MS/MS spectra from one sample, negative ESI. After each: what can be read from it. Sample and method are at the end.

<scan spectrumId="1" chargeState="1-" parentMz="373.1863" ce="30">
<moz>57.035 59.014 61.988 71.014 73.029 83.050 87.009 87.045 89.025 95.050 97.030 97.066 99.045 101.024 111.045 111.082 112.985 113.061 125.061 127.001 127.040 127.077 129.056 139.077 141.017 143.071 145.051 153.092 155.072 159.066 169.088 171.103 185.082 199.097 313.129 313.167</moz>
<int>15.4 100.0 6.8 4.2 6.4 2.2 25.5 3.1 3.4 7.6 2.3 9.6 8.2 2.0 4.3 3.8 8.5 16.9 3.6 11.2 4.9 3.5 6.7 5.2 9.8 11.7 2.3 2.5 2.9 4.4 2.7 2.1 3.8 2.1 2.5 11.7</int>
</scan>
The ion is C18H29O8-. Estimated probability 1.00. Observed at 0.3 min.
Peak formulas, by exact mass: 57.035 C3H5O-; 59.014 C2H3O2-; 71.014 C3H3O2-; 73.029 C3H5O2-; 87.009 C3H3O3-; 95.050 C6H7O-; 97.066 C6H9O-; 99.045 C5H7O2-; 111.045 C6H7O2-; 113.061 C6H9O2-; 127.040 C6H7O3-; 129.056 C6H9O3-; 139.077 C8H11O2-; 143.071 C7H11O3-; 159.066 C7H11O4-

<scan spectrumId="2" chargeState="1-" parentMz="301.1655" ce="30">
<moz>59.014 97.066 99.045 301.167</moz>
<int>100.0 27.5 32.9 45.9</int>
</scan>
The ion is C15H25O6-. Estimated probability 0.99. Observed at 0.3 min.
Peak formulas, by exact mass: 59.014 C2H3O2-; 97.066 C6H9O-; 99.045 C5H7O2-; 301.167 precursor

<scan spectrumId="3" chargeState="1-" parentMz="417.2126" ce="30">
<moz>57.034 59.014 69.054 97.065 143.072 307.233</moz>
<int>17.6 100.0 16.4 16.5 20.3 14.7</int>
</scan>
The ion is C20H33O9-. Estimated probability 0.95. Observed at 0.4 min.
Peak formulas, by exact mass: 57.034 C3H5O-; 59.014 C2H3O2-; 97.065 C6H9O-; 143.072 C7H11O3-

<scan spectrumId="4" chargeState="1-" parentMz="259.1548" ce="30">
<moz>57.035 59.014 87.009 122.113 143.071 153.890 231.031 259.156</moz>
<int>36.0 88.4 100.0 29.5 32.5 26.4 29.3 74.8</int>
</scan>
The ion is C13H23O5-. Estimated probability 0.99. Observed at 0.4 min.
Peak formulas, by exact mass: 57.035 C3H5O-; 59.014 C2H3O2-; 87.009 C3H3O3-; 143.071 C7H11O3-; 259.156 precursor

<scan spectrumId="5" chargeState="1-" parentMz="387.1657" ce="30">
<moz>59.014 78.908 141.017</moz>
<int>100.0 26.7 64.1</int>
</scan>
The ion is C18H27O9-. Estimated probability 0.91. Observed at 0.4 min.
Peak formulas, by exact mass: 59.014 C2H3O2-

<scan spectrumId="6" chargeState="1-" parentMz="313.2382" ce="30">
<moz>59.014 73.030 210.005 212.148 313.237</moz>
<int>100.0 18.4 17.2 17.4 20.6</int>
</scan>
The ion is C18H33O4-. Estimated probability 0.96. Observed at 0.4 min.
Peak formulas, by exact mass: 59.014 C2H3O2-; 73.030 C3H5O2-; 313.237 precursor

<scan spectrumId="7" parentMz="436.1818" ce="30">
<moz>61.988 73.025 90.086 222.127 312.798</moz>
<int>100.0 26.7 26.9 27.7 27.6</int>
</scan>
Not annotated. Observed at 0.4 min.

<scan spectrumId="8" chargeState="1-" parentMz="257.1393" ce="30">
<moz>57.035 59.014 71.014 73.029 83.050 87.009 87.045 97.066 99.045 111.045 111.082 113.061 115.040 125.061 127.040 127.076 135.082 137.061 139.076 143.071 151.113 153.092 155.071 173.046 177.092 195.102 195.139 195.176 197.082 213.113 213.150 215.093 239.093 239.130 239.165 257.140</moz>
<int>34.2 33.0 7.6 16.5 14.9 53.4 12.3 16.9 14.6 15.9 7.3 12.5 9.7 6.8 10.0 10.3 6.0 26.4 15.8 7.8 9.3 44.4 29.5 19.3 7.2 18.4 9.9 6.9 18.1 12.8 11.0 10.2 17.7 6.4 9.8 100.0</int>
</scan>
The ion is C13H21O5-. Estimated probability 0.99. Observed at 0.4 min.
Peak formulas, by exact mass: 57.035 C3H5O-; 59.014 C2H3O2-; 71.014 C3H3O2-; 73.029 C3H5O2-; 83.050 C5H7O-; 87.009 C3H3O3-; 87.045 C4H7O2-; 97.066 C6H9O-; 99.045 C5H7O2-; 111.045 C6H7O2-; 111.082 C7H11O-; 113.061 C6H9O2-; 115.040 C5H7O3-; 125.061 C7H9O2-; 127.040 C6H7O3-; 127.076 C7H11O2-; 135.082 C9H11O-; 137.061 C8H9O2-; 139.076 C8H11O2-; 143.071 C7H11O3-; 151.113 C10H15O-; 153.092 C9H13O2-; 155.071 C8H11O3-; 173.046 C7H9O5- loss of C6H12; 177.092 C11H13O2- loss of C2H8O3; 195.102 C11H15O3- loss of C2H6O2; 195.139 C12H19O2- loss of CH2O3; 197.082 C10H13O4- loss of C3H8O; 213.113 C11H17O4- loss of C2H4O; 213.150 C12H21O3- loss of CO2; 215.093 C10H15O5- loss of C3H6; 239.130 C13H19O4- loss of H2O; 257.140 precursor

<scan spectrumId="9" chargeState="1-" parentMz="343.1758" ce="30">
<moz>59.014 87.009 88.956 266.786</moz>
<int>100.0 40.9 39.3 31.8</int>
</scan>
The ion is C17H27O7-. Estimated probability 0.91. Observed at 0.4 min.
Peak formulas, by exact mass: 59.014 C2H3O2-; 87.009 C3H3O3-

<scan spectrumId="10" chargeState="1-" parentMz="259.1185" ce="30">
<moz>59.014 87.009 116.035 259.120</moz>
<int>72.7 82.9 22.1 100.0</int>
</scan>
The ion is C12H19O6-. Estimated probability 0.90. Observed at 0.4 min.
Peak formulas, by exact mass: 59.014 C2H3O2-; 87.009 C3H3O3-; 259.120 precursor
Candidates for C12H20O6 [M-H]-, with the chance of each: 0.09 8-[(2S,4S)-2,4-dihydroxy-3-oxooxolan-2-yl]octanoic acid, O=C(O)CCCCCCCC1(O)OCC(O)C1=O; 0.03 CC(=O)OCCCC(O)CC1CC(O)CC(=O)O1; 0.88 none of these

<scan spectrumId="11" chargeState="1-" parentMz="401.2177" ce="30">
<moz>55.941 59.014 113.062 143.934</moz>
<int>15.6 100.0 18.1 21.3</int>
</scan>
The ion is C20H33O8-. Estimated probability 0.93. Observed at 0.4 min.
Peak formulas, by exact mass: 59.014 C2H3O2-; 113.062 C6H9O2-

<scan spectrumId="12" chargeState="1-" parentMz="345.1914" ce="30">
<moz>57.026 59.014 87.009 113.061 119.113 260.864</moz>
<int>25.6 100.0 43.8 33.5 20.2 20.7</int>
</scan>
The ion is C17H29O7-. Estimated probability 0.97. Observed at 0.4 min.
Peak formulas, by exact mass: 59.014 C2H3O2-; 87.009 C3H3O3-; 113.061 C6H9O2-

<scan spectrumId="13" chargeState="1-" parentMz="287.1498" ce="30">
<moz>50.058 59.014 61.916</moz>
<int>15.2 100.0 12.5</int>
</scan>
The ion is C14H23O6-. Estimated probability 0.96. Observed at 0.4 min.
Peak formulas, by exact mass: 59.014 C2H3O2-

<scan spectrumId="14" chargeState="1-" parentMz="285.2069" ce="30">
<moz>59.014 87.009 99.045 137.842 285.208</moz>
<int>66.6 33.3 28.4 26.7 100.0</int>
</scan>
The ion is C16H29O4-. Estimated probability 0.94. Observed at 0.4 min.
Peak formulas, by exact mass: 59.014 C2H3O2-; 87.009 C3H3O3-; 99.045 C5H7O2-; 285.208 precursor

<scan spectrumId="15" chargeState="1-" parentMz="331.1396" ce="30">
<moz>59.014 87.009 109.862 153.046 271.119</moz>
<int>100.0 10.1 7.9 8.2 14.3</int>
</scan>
The ion is C15H23O8-. Estimated probability 0.99. Observed at 0.4 min.
Peak formulas, by exact mass: 59.014 C2H3O2-; 87.009 C3H3O3-; 271.119 C13H19O6- loss of C2H4O2

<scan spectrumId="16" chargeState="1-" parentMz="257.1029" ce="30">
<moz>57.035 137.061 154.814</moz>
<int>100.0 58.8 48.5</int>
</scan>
The ion is C12H17O6-. Estimated probability 0.98. Observed at 0.4 min.
Peak formulas, by exact mass: 57.035 C3H5O-; 137.061 C8H9O2-

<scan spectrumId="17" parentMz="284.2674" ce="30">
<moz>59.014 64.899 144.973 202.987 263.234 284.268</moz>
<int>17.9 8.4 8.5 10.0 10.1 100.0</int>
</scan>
No annotation. Observed at 0.4 min.

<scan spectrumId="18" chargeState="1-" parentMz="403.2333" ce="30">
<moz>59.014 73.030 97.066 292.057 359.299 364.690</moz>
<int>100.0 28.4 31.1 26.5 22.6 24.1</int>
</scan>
The ion is C20H35O8-. Estimated probability 0.98. Observed at 0.4 min.
Peak formulas, by exact mass: 59.014 C2H3O2-; 73.030 C3H5O2-; 97.066 C6H9O-

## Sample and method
MS platform: Thermo Orbitrap ID-X Tribrid
Preparation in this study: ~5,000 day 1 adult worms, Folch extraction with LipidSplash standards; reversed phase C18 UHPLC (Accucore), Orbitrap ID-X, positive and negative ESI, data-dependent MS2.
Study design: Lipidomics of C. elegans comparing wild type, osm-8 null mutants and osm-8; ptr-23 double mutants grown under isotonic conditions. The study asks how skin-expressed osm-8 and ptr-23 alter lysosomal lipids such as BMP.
Run type: pooled QC
Method: negative mode lipidomics, C18
Sample: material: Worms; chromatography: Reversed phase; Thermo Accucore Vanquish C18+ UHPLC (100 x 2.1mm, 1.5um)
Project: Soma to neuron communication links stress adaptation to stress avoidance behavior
